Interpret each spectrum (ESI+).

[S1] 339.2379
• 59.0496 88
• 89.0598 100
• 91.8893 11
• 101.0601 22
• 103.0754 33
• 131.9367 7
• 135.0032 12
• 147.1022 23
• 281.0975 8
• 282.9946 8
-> C16H35O7+; most likely C16H34O7 as [M+H]+. No structure assigned. Observed at 177 s.
Assigned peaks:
- 147.1022 C7H15O3+
- 103.0754 C5H11O2+
- 101.0601 C5H9O2+
- 89.0598 C4H9O2+
- 59.0496 C3H7O+

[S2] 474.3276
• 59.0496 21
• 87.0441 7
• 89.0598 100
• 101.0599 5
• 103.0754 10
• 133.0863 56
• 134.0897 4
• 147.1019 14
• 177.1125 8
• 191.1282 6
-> C21H48NO10+; most likely C21H44O10 as [M+NH4]+. No structure assigned. Observed at 178 s.
Assigned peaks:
- 191.1282 C9H19O4+
- 177.1125 C8H17O4+
- 147.1019 C7H15O3+
- 133.0863 C6H13O3+
- 103.0754 C5H11O2+
- 101.0599 C5H9O2+
- 89.0598 C4H9O2+
- 87.0441 C4H7O2+
- 59.0496 C3H7O+
Candidates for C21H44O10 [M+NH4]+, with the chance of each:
- CCOCCOCCOCCOCCOCCOCCOCCOCCOCCOC (0.12)
- something else (0.88)

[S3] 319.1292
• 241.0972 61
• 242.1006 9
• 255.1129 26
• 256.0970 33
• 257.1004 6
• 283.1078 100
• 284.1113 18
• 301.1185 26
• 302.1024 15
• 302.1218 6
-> C16H19N2O5+; most likely C16H18N2O5 as [M+H]+. No structure assigned. Observed at 180 s.
Assigned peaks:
- 302.1024 C16H16NO5+ (NH3 lost)
- 301.1185 C16H17N2O4+ (H2O lost)
- 283.1078 C16H15N2O3+ (2 H2O lost)
- 256.0970 C15H14NO3+ (CH5NO2 lost)
- 255.1129 C15H15N2O2+ (CH2O2 + H2O lost)
- 241.0972 C14H13N2O2+ (C2H6O3 lost)
Candidates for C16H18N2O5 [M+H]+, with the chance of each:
- C=CC1=C(C)C(=O)NC1(O)C=C1NC(=O)C(CCC(=O)O)=C1C (0.19)
- C=CC1=C(C)C(=O)NC1=CC1(O)NC(=O)C(CCC(=O)O)=C1C (0.08)
- C=CC1=C(C)C(O)(C=C2NC(=O)C(CCC(=O)O)=C2C)NC1=O (0.06)
- something else (0.67)

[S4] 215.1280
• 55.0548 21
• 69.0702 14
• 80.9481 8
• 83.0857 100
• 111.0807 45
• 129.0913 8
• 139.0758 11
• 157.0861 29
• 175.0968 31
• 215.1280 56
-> Ion formula C11H19O4+; adduct and structure open. Observed at 180 s.
Assigned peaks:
- 215.1280 C11H19O4+ precursor
- 175.0968 C8H15O4+ (C3H4 lost)
- 157.0861 C8H13O3+ (C3H6O lost)
- 139.0758 C8H11O2+ (C3H8O2 lost)
- 129.0913 C7H13O2+ (C4H6O2 lost)
- 111.0807 C7H11O+
- 83.0857 C6H11+
- 69.0702 C5H9+
- 55.0548 C4H7+

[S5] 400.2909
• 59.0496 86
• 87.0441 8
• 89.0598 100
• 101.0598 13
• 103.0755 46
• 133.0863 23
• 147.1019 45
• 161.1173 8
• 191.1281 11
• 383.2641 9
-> C18H42NO8+; most likely C18H38O8 as [M+NH4]+. No structure assigned. Likely class: Organooxygen compounds. Observed at 180 s.
Assigned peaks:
- 383.2641 C18H39O8+ (NH3 lost)
- 191.1281 C9H19O4+
- 161.1173 C8H17O3+
- 147.1019 C7H15O3+
- 133.0863 C6H13O3+
- 103.0755 C5H11O2+
- 101.0598 C5H9O2+
- 89.0598 C4H9O2+
- 87.0441 C4H7O2+
- 59.0496 C3H7O+

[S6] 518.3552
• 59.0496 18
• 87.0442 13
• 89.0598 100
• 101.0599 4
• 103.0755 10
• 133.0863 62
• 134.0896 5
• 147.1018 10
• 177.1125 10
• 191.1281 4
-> C23H52NO11+; most likely C23H48O11 as [M+NH4]+. No structure assigned. Likely class: Organooxygen compounds. Observed at 181 s.
Assigned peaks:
- 177.1125 C8H17O4+
- 147.1018 C7H15O3+
- 133.0863 C6H13O3+
- 103.0755 C5H11O2+
- 101.0599 C5H9O2+
- 89.0598 C4H9O2+
- 87.0442 C4H7O2+
- 59.0496 C3H7O+

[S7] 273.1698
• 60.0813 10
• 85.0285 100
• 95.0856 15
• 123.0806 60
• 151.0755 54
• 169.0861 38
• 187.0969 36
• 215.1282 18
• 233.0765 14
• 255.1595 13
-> Ion formula C14H25O5+; adduct and structure open. Observed at 182 s.
Assigned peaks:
- 255.1595 C14H23O4+ (H2O lost)
- 215.1282 C11H19O4+ (C3H6O lost)
- 187.0969 C9H15O4+ (C5H10O lost)
- 169.0861 C9H13O3+
- 123.0806 C8H11O+
- 95.0856 C7H11+
- 85.0285 C4H5O2+

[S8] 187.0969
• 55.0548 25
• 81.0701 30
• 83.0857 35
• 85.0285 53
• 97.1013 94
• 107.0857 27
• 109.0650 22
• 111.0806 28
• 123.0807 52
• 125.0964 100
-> Ion formula C9H15O4+; adduct and structure open. Possibly an in-source product of S7. Observed at 182 s.
Assigned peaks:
- 125.0964 C8H13O+ (CH2O3 lost)
- 123.0807 C8H11O+ (CH2O2 + H2O lost)
- 111.0806 C7H11O+ (C2H4O3 lost)
- 109.0650 C7H9O+ (C2H6O3 lost)
- 107.0857 C8H11+ (CH4O4 lost)
- 97.1013 C7H13+ (C2H2O4 lost)
- 85.0285 C4H5O2+
- 83.0857 C6H11+
- 81.0701 C6H9+
- 55.0548 C4H7+

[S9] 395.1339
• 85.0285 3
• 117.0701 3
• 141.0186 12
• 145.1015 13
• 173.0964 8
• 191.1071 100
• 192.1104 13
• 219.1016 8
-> Ion formula C19H23O9+; adduct and structure open. Observed at 183 s.
Assigned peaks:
- 219.1016 C13H15O3+
- 191.1071 C12H15O2+
- 173.0964 C12H13O+
- 145.1015 C11H13+
- 141.0186 C6H5O4+

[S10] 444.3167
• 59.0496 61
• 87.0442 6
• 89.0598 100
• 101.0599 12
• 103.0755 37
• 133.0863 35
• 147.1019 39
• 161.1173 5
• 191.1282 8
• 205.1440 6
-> C20H46NO9+; most likely C20H42O9 as [M+NH4]+. No structure assigned. Likely class: Organooxygen compounds. Observed at 184 s.
Assigned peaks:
- 205.1440 C10H21O4+
- 191.1282 C9H19O4+
- 161.1173 C8H17O3+
- 147.1019 C7H15O3+
- 133.0863 C6H13O3+
- 103.0755 C5H11O2+
- 101.0599 C5H9O2+
- 89.0598 C4H9O2+
- 87.0442 C4H7O2+
- 59.0496 C3H7O+

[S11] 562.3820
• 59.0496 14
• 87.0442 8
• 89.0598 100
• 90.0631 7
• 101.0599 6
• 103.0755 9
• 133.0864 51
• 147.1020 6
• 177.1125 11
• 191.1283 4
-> C25H56NO12+; most likely C25H52O12 as [M+NH4]+. No structure assigned. Observed at 184 s.
Assigned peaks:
- 191.1283 C9H19O4+
- 177.1125 C8H17O4+
- 147.1020 C7H15O3+
- 133.0864 C6H13O3+
- 103.0755 C5H11O2+
- 101.0599 C5H9O2+
- 89.0598 C4H9O2+
- 87.0442 C4H7O2+
- 59.0496 C3H7O+
Candidates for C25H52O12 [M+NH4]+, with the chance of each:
- CC(C)OCCOCCOCCOCCOCCOCCOCCOCCOCCOCCOCCO (0.06)
- CCOCCOCCOCCOCCOCCOCCOCCOCCOCCOCCOCCOC (0.05)
- CC(COCCOCCOCCOCCOCCO)OCC(C)OCC(C)OCCOCCOCCO (in silico) (0.04)
- something else (0.85)

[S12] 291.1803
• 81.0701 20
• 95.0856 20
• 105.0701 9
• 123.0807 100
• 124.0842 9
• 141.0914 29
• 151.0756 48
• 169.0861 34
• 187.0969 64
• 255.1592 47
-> C14H27O6+; most likely C14H26O6 as [M+H]+. No structure assigned. Observed at 184 s.
Assigned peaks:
- 255.1592 C14H23O4+ (2 H2O lost)
- 187.0969 C9H15O4+
- 151.0756 C9H11O2+
- 141.0914 C8H13O2+
- 123.0807 C8H11O+
- 105.0701 C8H9+
- 95.0856 C7H11+
- 81.0701 C6H9+

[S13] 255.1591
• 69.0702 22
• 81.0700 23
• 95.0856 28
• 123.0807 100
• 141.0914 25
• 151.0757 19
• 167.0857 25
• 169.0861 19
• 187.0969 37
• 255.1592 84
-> Ion formula C14H23O4+; adduct and structure open. Observed at 185 s.
Assigned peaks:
- 255.1592 C14H23O4+ precursor
- 187.0969 C9H15O4+ (C5H8 lost)
- 169.0861 C9H13O3+ (C5H10O lost)
- 167.0857 C13H11+ (CH12O4 lost)
- 151.0757 C9H11O2+
- 141.0914 C8H13O2+
- 123.0807 C8H11O+
- 95.0856 C7H11+
- 81.0700 C6H9+
- 69.0702 C5H9+

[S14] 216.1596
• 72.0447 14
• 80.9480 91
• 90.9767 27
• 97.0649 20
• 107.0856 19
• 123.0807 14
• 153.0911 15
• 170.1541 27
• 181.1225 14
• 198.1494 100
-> Ion formula C11H22NO3+; adduct and structure open. Observed at 187 s.
Assigned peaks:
- 198.1494 C11H20NO2+ (H2O lost)
- 181.1225 C11H17O2+ (H2O + NH3 lost)
- 170.1541 C10H20NO+ (CH2O2 lost)
- 153.0911 C9H13O2+ (C2H9NO lost)
- 123.0807 C8H11O+ (C3H11NO2 lost)
- 107.0856 C8H11+
- 97.0649 C6H9O+
- 72.0447 C3H6NO+

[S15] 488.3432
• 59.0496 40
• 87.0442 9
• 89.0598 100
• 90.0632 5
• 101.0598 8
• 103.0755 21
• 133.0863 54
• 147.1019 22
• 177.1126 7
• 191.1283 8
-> C22H50NO10+; most likely C22H46O10 as [M+NH4]+. No structure assigned. Likely class: Organooxygen compounds. Observed at 188 s.
Assigned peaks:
- 191.1283 C9H19O4+
- 177.1126 C8H17O4+
- 147.1019 C7H15O3+
- 133.0863 C6H13O3+
- 103.0755 C5H11O2+
- 101.0598 C5H9O2+
- 89.0598 C4H9O2+
- 87.0442 C4H7O2+
- 59.0496 C3H7O+
Candidates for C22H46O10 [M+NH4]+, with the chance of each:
- CCCOCCOCCOCCOCCOCCOCCOCCOCCOCCOC (0.28)
- COCCOCCOCCOCCOCCOCCOCCOCCOCCOC(C)C (0.11)
- something else (0.61)

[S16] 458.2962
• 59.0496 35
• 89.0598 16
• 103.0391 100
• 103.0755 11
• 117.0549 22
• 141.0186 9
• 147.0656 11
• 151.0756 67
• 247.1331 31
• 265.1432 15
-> C20H44NO10+; most likely C20H40O10 as [M+NH4]+. No structure assigned. Observed at 188 s.
Assigned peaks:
- 247.1331 C15H19O3+
- 151.0756 C9H11O2+
- 147.0656 C6H11O4+
- 141.0186 C6H5O4+
- 117.0549 C5H9O3+
- 103.0755 C5H11O2+
- 103.0391 C4H7O3+
- 89.0598 C4H9O2+
- 59.0496 C3H7O+
Candidates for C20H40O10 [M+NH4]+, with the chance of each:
- COC(=O)COCCOCCOCCOCCOCCOCCOCCOC(C)C (0.16)
- CC(C)(C)OC(=O)COCCOCCOCCOCCOCCOCCOCCO (0.09)
- COCCOCCOCCOCCOCCOCCOCCOCC(=O)OC(C)C (in silico) (0.07)
- something else (0.68)

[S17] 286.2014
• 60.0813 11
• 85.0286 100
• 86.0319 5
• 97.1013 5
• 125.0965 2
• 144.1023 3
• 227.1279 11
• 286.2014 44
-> Ion formula C15H28NO4+; adduct and structure open. Observed at 189 s.
Assigned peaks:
- 286.2014 C15H28NO4+ precursor
- 227.1279 C12H19O4+ (C3H9N lost)
- 97.1013 C7H13+
- 85.0286 C4H5O2+
- 60.0813 C3H10N+

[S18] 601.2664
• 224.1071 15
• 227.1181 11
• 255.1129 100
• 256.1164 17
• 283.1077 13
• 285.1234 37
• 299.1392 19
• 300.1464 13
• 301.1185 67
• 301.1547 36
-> C33H37N4O7+; most likely C33H36N4O7 as [M+H]+. No structure assigned. Observed at 190 s.
Assigned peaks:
- 301.1547 C17H21N2O3+
- 301.1185 C16H17N2O4+
- 299.1392 C17H19N2O3+
- 285.1234 C16H17N2O3+
- 283.1077 C16H15N2O3+
- 255.1129 C15H15N2O2+
- 227.1181 C14H15N2O+
- 224.1071 C15H14NO+

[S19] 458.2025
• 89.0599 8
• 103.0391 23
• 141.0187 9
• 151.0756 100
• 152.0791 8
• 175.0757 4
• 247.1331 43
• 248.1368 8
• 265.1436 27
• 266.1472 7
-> C21H32NO10+; most likely C21H28O10 as [M+NH4]+. No structure assigned. Observed at 191 s.
Assigned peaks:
- 265.1436 C15H21O4+
- 247.1331 C15H19O3+
- 175.0757 C11H11O2+
- 151.0756 C9H11O2+
- 141.0187 C6H5O4+
- 103.0391 C4H7O3+
- 89.0599 C4H9O2+
Candidates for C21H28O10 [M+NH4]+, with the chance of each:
- gamma-CEHC glucuronide, Cc1c(OC2OC(C(=O)O)C(O)C(O)C2O)cc2c(c1C)OC(C)(CCC(=O)O)CC2 (0.45)
- something else (0.55)

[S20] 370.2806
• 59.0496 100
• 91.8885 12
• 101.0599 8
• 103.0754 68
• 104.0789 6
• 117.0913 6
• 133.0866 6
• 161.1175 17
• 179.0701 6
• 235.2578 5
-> C17H40NO7+; most likely C17H36O7 as [M+NH4]+. No structure assigned. Likely class: Organooxygen compounds. Observed at 191 s.
Assigned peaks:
- 161.1175 C8H17O3+
- 133.0866 C6H13O3+
- 117.0913 C6H13O2+
- 103.0754 C5H11O2+
- 101.0599 C5H9O2+
- 59.0496 C3H7O+
Candidates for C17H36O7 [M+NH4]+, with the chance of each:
- CC(O)COC(C)COC(C)COC(C)COC(C)COCCO (in silico) (0.10)
- CC(CO)OCC(C)OCC(C)OCC(C)OCC(C)OCCO (in silico) (0.03)
- something else (0.87)

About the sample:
Sample origin: Homo sapiens
Acquired on: Q Exactive
Study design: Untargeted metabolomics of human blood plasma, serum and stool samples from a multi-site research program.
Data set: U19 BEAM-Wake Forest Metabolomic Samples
